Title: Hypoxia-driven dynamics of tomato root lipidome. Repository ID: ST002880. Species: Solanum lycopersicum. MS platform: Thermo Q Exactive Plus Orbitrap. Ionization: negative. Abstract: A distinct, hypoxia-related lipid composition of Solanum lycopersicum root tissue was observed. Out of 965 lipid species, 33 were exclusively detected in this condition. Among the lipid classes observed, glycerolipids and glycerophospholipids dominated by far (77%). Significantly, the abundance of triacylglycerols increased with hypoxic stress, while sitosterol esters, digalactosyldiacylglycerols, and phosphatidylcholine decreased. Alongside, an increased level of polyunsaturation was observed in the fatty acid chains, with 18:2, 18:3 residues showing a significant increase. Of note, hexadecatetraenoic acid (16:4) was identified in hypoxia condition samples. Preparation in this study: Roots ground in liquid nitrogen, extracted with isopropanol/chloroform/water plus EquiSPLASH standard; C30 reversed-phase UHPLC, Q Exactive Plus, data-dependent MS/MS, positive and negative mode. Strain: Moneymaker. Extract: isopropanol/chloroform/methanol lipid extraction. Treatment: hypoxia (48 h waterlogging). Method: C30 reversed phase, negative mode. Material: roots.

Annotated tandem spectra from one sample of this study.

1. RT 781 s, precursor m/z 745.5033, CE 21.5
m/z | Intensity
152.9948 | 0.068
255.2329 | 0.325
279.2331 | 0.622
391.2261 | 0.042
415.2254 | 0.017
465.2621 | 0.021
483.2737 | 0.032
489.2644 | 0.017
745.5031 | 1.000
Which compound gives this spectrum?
Head-group and chain ions give phosphatidylglycerol (or its isomer BMP): PG 16:0_18:2, C40H75O10P, [M-H]-. Chain lengths come from the fragments; sn-positions and double-bond positions are open.
Fragment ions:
255.2329 = C16H31O2-
279.2331 = C18H31O2-
391.2261 = C19H36O6P-
483.2737 = C22H44O9P-
745.5031 = C40H74O10P- precursor

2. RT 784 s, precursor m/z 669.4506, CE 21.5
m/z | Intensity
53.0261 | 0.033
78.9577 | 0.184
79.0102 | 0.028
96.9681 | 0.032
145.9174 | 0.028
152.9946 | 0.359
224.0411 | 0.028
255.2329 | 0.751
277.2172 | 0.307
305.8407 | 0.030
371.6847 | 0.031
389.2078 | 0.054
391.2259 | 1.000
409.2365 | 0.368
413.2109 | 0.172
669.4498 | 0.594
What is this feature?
Lipid: PA 16:0_18:3 (C37H67O8P, [M-H]-).
Fragment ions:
255.2329 = C16H31O2-
277.2172 = C18H29O2-
391.2259 = C19H36O6P-
409.2365 = C19H38O7P-
413.2109 = C21H34O6P-
669.4498 = C37H66O8P- precursor

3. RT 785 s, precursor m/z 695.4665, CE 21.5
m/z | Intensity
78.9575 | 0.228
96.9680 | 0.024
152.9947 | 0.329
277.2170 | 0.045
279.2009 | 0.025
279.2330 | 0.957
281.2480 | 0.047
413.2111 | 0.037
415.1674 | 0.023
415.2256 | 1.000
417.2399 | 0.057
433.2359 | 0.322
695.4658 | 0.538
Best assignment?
Fragments are those of a phosphatidic acid. Mass fits PA 18:2_18:2, C39H69O8P, as [M-H]-.
Fragment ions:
277.2170 = C18H29O2-
279.2330 = C18H31O2-
281.2480 = C18H33O2-
415.2256 = C21H36O6P-
417.2399 = C21H38O6P-
433.2359 = C21H38O7P-
695.4658 = C39H68O8P- precursor

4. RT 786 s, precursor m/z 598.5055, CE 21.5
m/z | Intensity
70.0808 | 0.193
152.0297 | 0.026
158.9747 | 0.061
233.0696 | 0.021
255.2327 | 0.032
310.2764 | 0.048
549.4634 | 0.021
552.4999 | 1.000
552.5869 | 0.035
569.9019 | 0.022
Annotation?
Ion formula C35H68NO6-; adduct and structure open. Likely class: Sphingolipids.
Fragment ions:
552.4999 = C34H66NO4- (CH2O2 lost)

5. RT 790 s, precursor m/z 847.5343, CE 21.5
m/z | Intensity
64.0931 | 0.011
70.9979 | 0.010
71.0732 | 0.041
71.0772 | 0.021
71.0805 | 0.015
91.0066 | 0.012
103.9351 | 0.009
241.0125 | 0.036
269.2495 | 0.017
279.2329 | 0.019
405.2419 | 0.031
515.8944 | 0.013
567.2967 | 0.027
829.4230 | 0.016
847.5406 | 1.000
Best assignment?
[M-H]- of PI 17:0_18:2, C44H81O13P (rule-based lipid annotation). Double-bond positions are not determined.
Fragment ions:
241.0125 = C6H10O8P-
269.2495 = C17H33O2-
279.2329 = C18H31O2-
405.2419 = C20H38O6P-
847.5406 = C44H80O13P- precursor

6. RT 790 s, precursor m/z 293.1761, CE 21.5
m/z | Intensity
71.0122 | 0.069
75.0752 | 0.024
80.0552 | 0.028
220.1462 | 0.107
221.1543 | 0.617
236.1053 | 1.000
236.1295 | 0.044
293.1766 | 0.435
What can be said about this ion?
Ion formula C17H25O4-; adduct and structure open.
Fragment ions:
220.1462 = C14H20O2-•
221.1543 = C14H21O2- (C3H4O2 lost)
236.1053 = C13H16O4-•
293.1766 = C17H25O4- precursor

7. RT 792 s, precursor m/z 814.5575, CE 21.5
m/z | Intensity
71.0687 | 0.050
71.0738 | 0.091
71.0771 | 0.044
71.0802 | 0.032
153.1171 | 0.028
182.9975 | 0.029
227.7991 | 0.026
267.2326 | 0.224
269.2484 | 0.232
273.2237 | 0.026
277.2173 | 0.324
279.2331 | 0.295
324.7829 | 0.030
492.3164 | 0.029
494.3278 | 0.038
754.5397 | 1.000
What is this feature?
C44H81NO10P-; most likely C43H80NO8P as [M+HCOO]-. No structure assigned. Likely class: Glycerophospholipids.
Fragment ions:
267.2326 = C17H31O2-
269.2484 = C17H33O2-
277.2173 = C18H29O2-
279.2331 = C18H31O2-
754.5397 = C42H77NO8P- (C2H4O2 lost)

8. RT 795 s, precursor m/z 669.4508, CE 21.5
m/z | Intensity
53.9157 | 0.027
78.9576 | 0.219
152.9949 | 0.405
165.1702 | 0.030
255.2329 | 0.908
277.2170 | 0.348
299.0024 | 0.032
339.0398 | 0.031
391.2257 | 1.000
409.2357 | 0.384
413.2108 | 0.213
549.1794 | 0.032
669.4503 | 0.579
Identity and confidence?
Level 3: PA 16:0_18:3 | C37H67O8P | [M-H]-.
Fragment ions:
152.9949 = C3H6O5P-
255.2329 = C16H31O2-
277.2170 = C18H29O2-
391.2257 = C19H36O6P-
409.2357 = C19H38O7P-
413.2108 = C21H34O6P-
669.4503 = C37H66O8P- precursor

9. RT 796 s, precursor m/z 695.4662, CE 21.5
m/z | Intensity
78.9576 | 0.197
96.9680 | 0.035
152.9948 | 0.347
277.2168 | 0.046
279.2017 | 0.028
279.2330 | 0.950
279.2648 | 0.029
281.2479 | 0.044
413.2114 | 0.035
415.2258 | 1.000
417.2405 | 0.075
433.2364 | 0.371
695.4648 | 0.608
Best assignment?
Head-group and chain ions give phosphatidic acid: PA 18:2_18:2, C39H69O8P, [M-H]-.
Fragment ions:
152.9948 = C3H6O5P-
277.2168 = C18H29O2-
279.2330 = C18H31O2-
281.2479 = C18H33O2-
415.2258 = C21H36O6P-
417.2405 = C21H38O6P-
433.2364 = C21H38O7P-
695.4648 = C39H68O8P- precursor

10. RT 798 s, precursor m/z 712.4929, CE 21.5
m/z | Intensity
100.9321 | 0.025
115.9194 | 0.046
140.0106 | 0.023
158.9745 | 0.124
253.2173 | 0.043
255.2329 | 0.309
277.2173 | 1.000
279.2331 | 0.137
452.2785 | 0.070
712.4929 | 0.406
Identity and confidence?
Fragments are those of a phosphatidylethanolamine. Mass fits PE 16:0_18:3, C39H72NO8P, as [M-H]-.
Fragment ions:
253.2173 = C16H29O2-
255.2329 = C16H31O2-
277.2173 = C18H29O2-
279.2331 = C18H31O2-
452.2785 = C21H43NO7P-
712.4929 = C39H71NO8P- precursor

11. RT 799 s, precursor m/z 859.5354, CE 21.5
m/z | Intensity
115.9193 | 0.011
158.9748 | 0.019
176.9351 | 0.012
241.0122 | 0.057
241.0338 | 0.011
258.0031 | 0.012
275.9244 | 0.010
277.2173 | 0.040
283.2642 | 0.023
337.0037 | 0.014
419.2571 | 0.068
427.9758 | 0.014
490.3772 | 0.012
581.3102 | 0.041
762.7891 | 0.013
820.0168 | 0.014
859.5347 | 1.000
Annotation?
[M-H]- of PI 18:0_18:3, C45H81O13P (rule-based lipid annotation).
Fragment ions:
241.0122 = C6H10O8P-
277.2173 = C18H29O2-
283.2642 = C18H35O2-
419.2571 = C21H40O6P-
581.3102 = C27H50O11P-
859.5347 = C45H80O13P- precursor

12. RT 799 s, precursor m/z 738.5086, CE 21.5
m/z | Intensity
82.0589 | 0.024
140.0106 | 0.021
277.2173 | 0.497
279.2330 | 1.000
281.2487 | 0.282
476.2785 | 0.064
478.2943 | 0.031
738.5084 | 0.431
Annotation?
phosphatidylethanolamine; PE 18:2_18:2; C41H74NO8P; [M-H]-.
Fragment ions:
277.2173 = C18H29O2-
279.2330 = C18H31O2-
281.2487 = C18H33O2-
476.2785 = C23H43NO7P-
738.5084 = C41H73NO8P- precursor
